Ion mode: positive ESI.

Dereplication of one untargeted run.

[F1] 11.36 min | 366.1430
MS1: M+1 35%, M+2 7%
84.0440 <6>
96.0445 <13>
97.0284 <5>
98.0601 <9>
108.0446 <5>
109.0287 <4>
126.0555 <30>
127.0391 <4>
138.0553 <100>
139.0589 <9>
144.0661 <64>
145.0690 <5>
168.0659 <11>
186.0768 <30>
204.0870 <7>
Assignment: Ion formula C14H24NO10+; adduct and structure open. (p = 1.00).
Peaks:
  204.0870: C8H14NO5+
  186.0768: C8H12NO4+
  168.0659: C8H10NO3+
  144.0661: C6H10NO3+
  138.0553: C7H8NO2+
  126.0555: C6H8NO2+
  108.0446: C6H6NO+
  98.0601: C5H8NO+
  97.0284: C5H5O2+
  96.0445: C5H6NO+
  84.0440: C4H6NO+

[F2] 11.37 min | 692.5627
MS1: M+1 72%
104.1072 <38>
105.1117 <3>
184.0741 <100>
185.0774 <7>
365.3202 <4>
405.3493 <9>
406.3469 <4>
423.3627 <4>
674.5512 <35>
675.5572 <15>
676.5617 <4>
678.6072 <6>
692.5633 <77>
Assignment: Level 3: PC O-30:0 | C38H78NO7P | [M+H]+. Only the total of carbons and double bonds is known.
Peaks:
  692.5633: C38H79NO7P+ precursor
  674.5512: C38H77NO6P+ (H2O lost)
  423.3627: C23H52O4P+
  405.3493: C23H50O3P+
  184.0741: C5H15NO4P+
  104.1072: C5H14NO+

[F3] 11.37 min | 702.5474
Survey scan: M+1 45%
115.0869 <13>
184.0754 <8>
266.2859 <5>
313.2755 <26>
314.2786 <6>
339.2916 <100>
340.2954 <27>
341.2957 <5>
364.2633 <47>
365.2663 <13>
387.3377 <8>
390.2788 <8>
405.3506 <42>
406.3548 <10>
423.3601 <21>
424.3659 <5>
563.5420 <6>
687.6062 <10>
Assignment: C39H77NO7P+; most likely C39H76NO7P as [M+H]+. No structure assigned. (p = 0.99).
Peaks:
  563.5420: C37H71O3+
  423.3601: C23H52O4P+
  405.3506: C23H50O3P+
  390.2788: C20H41NO4P+
  339.2916: C21H39O3+
  313.2755: C19H37O3+
  266.2859: C18H36N+
  184.0754: C12H10NO+

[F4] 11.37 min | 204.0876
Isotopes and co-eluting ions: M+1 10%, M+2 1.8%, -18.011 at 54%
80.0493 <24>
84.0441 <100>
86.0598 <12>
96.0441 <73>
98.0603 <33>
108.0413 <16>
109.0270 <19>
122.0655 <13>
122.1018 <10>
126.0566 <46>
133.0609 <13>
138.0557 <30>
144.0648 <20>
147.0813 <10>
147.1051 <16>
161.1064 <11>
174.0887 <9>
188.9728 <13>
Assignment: Ion formula C8H14NO5+; adduct and structure open. May be an in-source fragment. (p = 1.00).
Peaks:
  138.0557: C7H8NO2+ (CH6O3 lost)
  98.0603: C5H8NO+
  96.0441: C5H6NO+
  86.0598: C4H8NO+
  84.0441: C4H6NO+
  80.0493: C5H6N+

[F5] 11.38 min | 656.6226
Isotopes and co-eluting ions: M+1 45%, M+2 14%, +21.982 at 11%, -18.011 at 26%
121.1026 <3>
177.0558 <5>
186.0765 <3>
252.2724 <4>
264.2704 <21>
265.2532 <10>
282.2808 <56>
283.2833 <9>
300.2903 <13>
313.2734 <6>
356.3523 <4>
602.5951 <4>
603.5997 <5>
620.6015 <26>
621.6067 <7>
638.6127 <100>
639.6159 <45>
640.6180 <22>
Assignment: C40H82NO5+; most likely C40H81NO5 as [M+H]+. No structure assigned. Class: Sphingolipids. (p = 0.94).
Peaks:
  638.6127: C40H80NO4+ (H2O lost)
  620.6015: C40H78NO3+ (2 H2O lost)
  356.3523: C22H46NO2+
  313.2734: C19H37O3+
  300.2903: C18H38NO2+
  282.2808: C18H36NO+
  265.2532: C18H33O+
  264.2704: C18H34N+

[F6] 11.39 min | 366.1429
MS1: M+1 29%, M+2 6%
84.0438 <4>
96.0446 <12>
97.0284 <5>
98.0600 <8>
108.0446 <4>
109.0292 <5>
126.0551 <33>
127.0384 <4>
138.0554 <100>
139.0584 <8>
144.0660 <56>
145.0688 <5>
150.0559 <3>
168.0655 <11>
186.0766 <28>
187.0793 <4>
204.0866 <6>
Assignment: Ion formula C14H24NO10+; adduct and structure open. (p = 1.00).
Peaks:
  204.0866: C8H14NO5+
  186.0766: C8H12NO4+
  168.0655: C8H10NO3+
  144.0660: C6H10NO3+
  138.0554: C7H8NO2+
  126.0551: C6H8NO2+
  109.0292: C6H5O2+
  108.0446: C6H6NO+
  98.0600: C5H8NO+
  97.0284: C5H5O2+
  96.0446: C5H6NO+
  84.0438: C4H6NO+

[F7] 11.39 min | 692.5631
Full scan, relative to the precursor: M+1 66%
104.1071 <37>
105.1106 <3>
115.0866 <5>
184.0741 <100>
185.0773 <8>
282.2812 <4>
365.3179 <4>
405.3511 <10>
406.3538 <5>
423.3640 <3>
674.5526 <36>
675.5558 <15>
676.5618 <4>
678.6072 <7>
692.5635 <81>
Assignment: Lipid: PC O-30:0 (C38H78NO7P, [M+H]+). Only the total of carbons and double bonds is known.
Peaks:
  692.5635: C38H79NO7P+ precursor
  674.5526: C38H77NO6P+ (H2O lost)
  405.3511: C23H50O3P+
  365.3179: C20H46O3P+
  184.0741: C5H15NO4P+
  104.1071: C5H14NO+

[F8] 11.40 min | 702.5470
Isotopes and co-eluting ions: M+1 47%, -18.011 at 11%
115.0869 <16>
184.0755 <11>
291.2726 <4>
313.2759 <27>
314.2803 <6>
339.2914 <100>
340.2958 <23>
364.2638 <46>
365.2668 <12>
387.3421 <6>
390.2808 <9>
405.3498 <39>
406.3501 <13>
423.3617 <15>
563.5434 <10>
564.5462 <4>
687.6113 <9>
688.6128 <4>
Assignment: C39H77NO7P+; most likely C39H76NO7P as [M+H]+. No structure assigned. Class: Glycerophospholipids. (p = 0.99).
Peaks:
  563.5434: C37H71O3+
  423.3617: C23H52O4P+
  405.3498: C23H50O3P+
  390.2808: C20H41NO4P+
  339.2914: C21H39O3+
  313.2759: C19H37O3+
  184.0755: C12H10NO+

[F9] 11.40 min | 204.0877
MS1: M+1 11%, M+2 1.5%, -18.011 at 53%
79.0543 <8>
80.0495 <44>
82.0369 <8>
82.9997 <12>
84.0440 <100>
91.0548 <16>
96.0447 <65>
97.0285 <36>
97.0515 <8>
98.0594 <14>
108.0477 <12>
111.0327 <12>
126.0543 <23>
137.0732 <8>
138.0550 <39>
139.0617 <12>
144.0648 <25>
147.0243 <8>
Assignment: Ion formula C8H14NO5+; adduct and structure open. May be an in-source fragment. (p = 1.00).
Peaks:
  138.0550: C7H8NO2+ (CH6O3 lost)
  111.0327: C5H5NO2+•
  98.0594: C5H8NO+
  97.0285: C5H5O2+
  96.0447: C5H6NO+
  91.0548: C7H7+
  84.0440: C4H6NO+
  82.9997: C3HNO2+•
  80.0495: C5H6N+
  79.0543: C6H7+

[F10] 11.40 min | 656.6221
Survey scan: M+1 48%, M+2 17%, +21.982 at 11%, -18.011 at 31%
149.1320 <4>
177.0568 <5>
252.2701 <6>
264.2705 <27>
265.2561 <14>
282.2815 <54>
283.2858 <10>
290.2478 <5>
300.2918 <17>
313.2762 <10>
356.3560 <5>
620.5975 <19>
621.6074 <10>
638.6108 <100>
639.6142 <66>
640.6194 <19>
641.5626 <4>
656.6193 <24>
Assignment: C40H82NO5+; most likely C40H81NO5 as [M+H]+. No structure assigned. (p = 0.94).
Peaks:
  656.6193: C40H82NO5+ precursor
  638.6108: C40H80NO4+ (H2O lost)
  620.5975: C40H78NO3+ (2 H2O lost)
  356.3560: C22H46NO2+
  313.2762: C19H37O3+
  300.2918: C18H38NO2+
  290.2478: C19H32NO+
  282.2815: C18H36NO+
  264.2705: C18H34N+
  252.2701: C17H34N+

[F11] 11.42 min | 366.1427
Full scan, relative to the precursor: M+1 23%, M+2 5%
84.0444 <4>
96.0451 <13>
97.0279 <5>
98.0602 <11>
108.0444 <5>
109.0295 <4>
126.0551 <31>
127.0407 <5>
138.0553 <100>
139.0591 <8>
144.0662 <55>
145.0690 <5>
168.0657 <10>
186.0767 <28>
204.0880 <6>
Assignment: Ion formula C14H24NO10+; adduct and structure open. Class: Organooxygen compounds. (p = 1.00).
Peaks:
  204.0880: C8H14NO5+
  186.0767: C8H12NO4+
  168.0657: C8H10NO3+
  144.0662: C6H10NO3+
  138.0553: C7H8NO2+
  126.0551: C6H8NO2+
  108.0444: C6H6NO+
  98.0602: C5H8NO+
  97.0279: C5H5O2+
  96.0451: C5H6NO+

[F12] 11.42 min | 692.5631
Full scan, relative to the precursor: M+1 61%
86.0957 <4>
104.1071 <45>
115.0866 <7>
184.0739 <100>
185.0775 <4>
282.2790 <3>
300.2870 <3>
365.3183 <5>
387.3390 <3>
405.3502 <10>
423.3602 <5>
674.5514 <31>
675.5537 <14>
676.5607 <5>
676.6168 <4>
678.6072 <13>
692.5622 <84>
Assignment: Level 3: PC O-30:0 | C38H78NO7P | [M+H]+.
Peaks:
  692.5622: C38H79NO7P+ precursor
  674.5514: C38H77NO6P+ (H2O lost)
  423.3602: C23H52O4P+
  405.3502: C23H50O3P+
  365.3183: C20H46O3P+
  184.0739: C5H15NO4P+
  104.1071: C5H14NO+
  86.0957: C5H12N+

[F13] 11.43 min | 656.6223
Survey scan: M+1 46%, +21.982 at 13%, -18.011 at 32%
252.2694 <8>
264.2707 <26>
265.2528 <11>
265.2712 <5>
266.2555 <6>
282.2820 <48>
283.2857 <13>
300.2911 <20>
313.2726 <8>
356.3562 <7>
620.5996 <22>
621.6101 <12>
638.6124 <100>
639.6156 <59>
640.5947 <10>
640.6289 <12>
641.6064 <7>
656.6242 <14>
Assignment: C40H82NO5+; most likely C40H81NO5 as [M+H]+. No structure assigned. (p = 0.94).
Peaks:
  656.6242: C40H82NO5+ precursor
  638.6124: C40H80NO4+ (H2O lost)
  620.5996: C40H78NO3+ (2 H2O lost)
  300.2911: C18H38NO2+
  282.2820: C18H36NO+
  265.2528: C18H33O+
  264.2707: C18H34N+
  252.2694: C17H34N+

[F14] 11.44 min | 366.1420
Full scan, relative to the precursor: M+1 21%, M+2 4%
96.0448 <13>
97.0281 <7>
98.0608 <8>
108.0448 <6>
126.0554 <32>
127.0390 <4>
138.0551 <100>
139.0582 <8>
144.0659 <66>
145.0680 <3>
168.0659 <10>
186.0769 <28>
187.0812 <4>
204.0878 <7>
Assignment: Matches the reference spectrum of Glycan Lacto-N-biose. Formula C14H25NO11, ion [M+H-H2O]+, structure CC(=O)NC1C(O)OC(CO)C(O)C1OC1OC(CO)C(O)C(O)C1O. A positional isomer or stereoisomer could give the same spectrum.
Peaks:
  204.0878: C8H14NO5+
  186.0769: C8H12NO4+
  168.0659: C8H10NO3+
  144.0659: C6H10NO3+
  138.0551: C7H8NO2+
  127.0390: C6H7O3+
  126.0554: C6H8NO2+
  98.0608: C5H8NO+
  97.0281: C5H5O2+
  96.0448: C5H6NO+

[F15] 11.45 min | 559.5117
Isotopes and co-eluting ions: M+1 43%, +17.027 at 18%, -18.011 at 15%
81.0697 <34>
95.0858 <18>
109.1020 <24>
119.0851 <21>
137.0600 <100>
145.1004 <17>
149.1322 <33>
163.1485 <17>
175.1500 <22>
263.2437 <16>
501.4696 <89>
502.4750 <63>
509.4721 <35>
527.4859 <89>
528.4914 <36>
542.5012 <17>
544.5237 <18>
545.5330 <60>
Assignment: Formula only (level 4): C37H66O3, [M+H]+.
Peaks:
  527.4859: C36H63O2+ (CH4O lost)
  509.4721: C36H61O+ (CH6O2 lost)
  502.4750: C34H62O2+•
  501.4696: C34H61O2+ (C3H6O lost)
  163.1485: C12H19+
  149.1322: C11H17+
  137.0600: C8H9O2+
  119.0851: C9H11+
  109.1020: C8H13+
  95.0858: C7H11+
  81.0697: C6H9+

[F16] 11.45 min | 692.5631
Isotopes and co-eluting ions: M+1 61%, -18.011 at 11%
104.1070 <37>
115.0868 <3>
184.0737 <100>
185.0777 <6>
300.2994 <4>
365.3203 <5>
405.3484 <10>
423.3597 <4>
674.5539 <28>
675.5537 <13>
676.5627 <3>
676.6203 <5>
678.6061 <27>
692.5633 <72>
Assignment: ether phosphatidylcholine; PC O-30:0; C38H78NO7P; [M+H]+. Only the total of carbons and double bonds is known.
Peaks:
  692.5633: C38H79NO7P+ precursor
  674.5539: C38H77NO6P+ (H2O lost)
  423.3597: C23H52O4P+
  405.3484: C23H50O3P+
  184.0737: C5H15NO4P+
  104.1070: C5H14NO+

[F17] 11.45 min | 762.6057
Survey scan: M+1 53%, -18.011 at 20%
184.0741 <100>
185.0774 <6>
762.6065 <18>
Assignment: Lipid: PC 34:0 (C42H84NO8P, [M+H]+). Sum composition; the individual chains are not resolved.
Peaks:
  762.6065: C42H85NO8P+ precursor
  184.0741: C5H15NO4P+

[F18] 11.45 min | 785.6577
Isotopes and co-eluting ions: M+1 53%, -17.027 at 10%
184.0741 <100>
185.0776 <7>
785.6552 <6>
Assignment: Fragments are those of a sphingomyelin. Mass fits SM 40:2;O2, C45H89N2O6P, as [M+H]+. Only the total of carbons and double bonds is known.
Peaks:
  785.6552: C45H90N2O6P+ precursor
  184.0741: C5H15NO4P+

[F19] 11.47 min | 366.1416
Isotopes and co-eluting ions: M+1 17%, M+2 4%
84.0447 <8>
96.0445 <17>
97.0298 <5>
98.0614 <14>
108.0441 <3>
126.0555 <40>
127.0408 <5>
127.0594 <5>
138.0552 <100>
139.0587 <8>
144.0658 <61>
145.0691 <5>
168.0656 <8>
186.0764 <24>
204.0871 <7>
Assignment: [M+H-H2O]+, C14H25NO11, O1C(CO)C(O)C(O)C(O)C1OC1C(O)C(CO)OC(O)C1NC(C)=O, Glycan Lacto-N-biose [level 2] Regioisomers cannot be ruled out by MS2.
Peaks:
  204.0871: C8H14NO5+
  186.0764: C8H12NO4+
  168.0656: C8H10NO3+
  144.0658: C6H10NO3+
  138.0552: C7H8NO2+
  126.0555: C6H8NO2+
  98.0614: C5H8NO+
  97.0298: C5H5O2+
  96.0445: C5H6NO+
  84.0447: C4H6NO+

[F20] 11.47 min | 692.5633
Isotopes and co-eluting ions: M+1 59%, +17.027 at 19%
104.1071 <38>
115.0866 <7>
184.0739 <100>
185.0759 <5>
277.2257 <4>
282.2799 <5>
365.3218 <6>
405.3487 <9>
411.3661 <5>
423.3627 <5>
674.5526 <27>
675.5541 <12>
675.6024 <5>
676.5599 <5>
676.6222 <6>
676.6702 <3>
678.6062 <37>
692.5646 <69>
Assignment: ether phosphatidylcholine; PC O-30:0; C38H78NO7P; [M+H]+. Only the total of carbons and double bonds is known.
Peaks:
  692.5646: C38H79NO7P+ precursor
  674.5526: C38H77NO6P+ (H2O lost)
  423.3627: C23H52O4P+
  405.3487: C23H50O3P+
  365.3218: C27H41+
  282.2799: C18H36NO+
  184.0739: C5H15NO4P+
  104.1071: C5H14NO+

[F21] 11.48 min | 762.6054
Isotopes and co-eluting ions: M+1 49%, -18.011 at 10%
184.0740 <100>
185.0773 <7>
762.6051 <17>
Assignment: phosphatidylcholine; PC 34:0; C42H84NO8P; [M+H]+.
Peaks:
  762.6051: C42H85NO8P+ precursor
  184.0740: C5H15NO4P+

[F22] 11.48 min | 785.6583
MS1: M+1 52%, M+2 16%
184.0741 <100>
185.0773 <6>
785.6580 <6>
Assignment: [M+H]+ of SM 40:2;O2, C45H89N2O6P. (p = 0.92).
Peaks:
  785.6580: C45H90N2O6P+ precursor
  184.0741: C5H15NO4P+

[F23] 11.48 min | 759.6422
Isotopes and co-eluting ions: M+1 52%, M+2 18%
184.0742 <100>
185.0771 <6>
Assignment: Lipid: SM 38:1;O2 (C43H87N2O6P, [M+H]+). Only the total of carbons and double bonds is known.
Peaks:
  184.0742: C5H15NO4P+

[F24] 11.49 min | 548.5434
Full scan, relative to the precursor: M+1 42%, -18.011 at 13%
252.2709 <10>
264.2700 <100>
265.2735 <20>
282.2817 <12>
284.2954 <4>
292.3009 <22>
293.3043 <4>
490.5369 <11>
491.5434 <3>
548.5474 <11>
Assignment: Level 3: Cer 18:1;O2/18:0 | C36H71NO3 | [M+H-H2O]+. Double-bond positions are not determined.
Peaks:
  548.5474: C36H70NO2+ precursor
  490.5369: C34H68N+ (C2H2O2 lost)
  292.3009: C20H38N+
  284.2954: C18H38NO+
  282.2817: C18H36NO+
  264.2700: C18H34N+
  252.2709: C17H34N+

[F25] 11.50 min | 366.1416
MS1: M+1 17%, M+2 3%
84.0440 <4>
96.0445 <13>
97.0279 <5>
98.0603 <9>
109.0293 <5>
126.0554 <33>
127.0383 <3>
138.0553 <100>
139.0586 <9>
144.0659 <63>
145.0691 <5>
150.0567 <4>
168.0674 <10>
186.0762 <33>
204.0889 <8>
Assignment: C14H25NO11, seen as [M+H-H2O]+. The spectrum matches Glycan Lacto-N-biose, C1(O)OC(CO)C(O)C(OC2OC(CO)C(O)C(O)C2O)C1NC(C)=O (MSI level 2). Regioisomers cannot be ruled out by MS2.
Peaks:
  186.0762: C8H12NO4+
  144.0659: C6H10NO3+
  138.0553: C7H8NO2+
  126.0554: C6H8NO2+
  109.0293: C6H5O2+
  98.0603: C5H8NO+
  97.0279: C5H5O2+
  96.0445: C5H6NO+
  84.0440: C4H6NO+

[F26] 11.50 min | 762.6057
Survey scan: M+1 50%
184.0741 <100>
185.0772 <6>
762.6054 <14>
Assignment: Fragments are those of a phosphatidylcholine. Mass fits PC 34:0, C42H84NO8P, as [M+H]+. Sum composition; the individual chains are not resolved.
Peaks:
  762.6054: C42H85NO8P+ precursor
  184.0741: C5H15NO4P+

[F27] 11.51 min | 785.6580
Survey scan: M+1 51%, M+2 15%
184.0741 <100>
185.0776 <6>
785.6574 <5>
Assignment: [M+H]+ of SM 40:2;O2, C45H89N2O6P. (p = 0.92).
Peaks:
  785.6574: C45H90N2O6P+ precursor
  184.0741: C5H15NO4P+

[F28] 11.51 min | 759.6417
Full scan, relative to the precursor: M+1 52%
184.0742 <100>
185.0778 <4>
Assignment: Level 3: SM 38:1;O2 | C43H87N2O6P | [M+H]+.
Peaks:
  184.0742: C5H15NO4P+

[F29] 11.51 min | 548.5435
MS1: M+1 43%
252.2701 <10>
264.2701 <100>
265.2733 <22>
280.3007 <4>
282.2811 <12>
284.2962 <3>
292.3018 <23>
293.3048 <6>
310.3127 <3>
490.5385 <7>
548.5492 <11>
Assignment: Level 3: Cer 18:1;O2/18:0 | C36H71NO3 | [M+H-H2O]+. Double-bond positions are not determined.
Peaks:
  490.5385: C34H68N+ (C2H2O2 lost)
  292.3018: C20H38N+
  282.2811: C18H36NO+
  264.2701: C18H34N+
  252.2701: C17H34N+
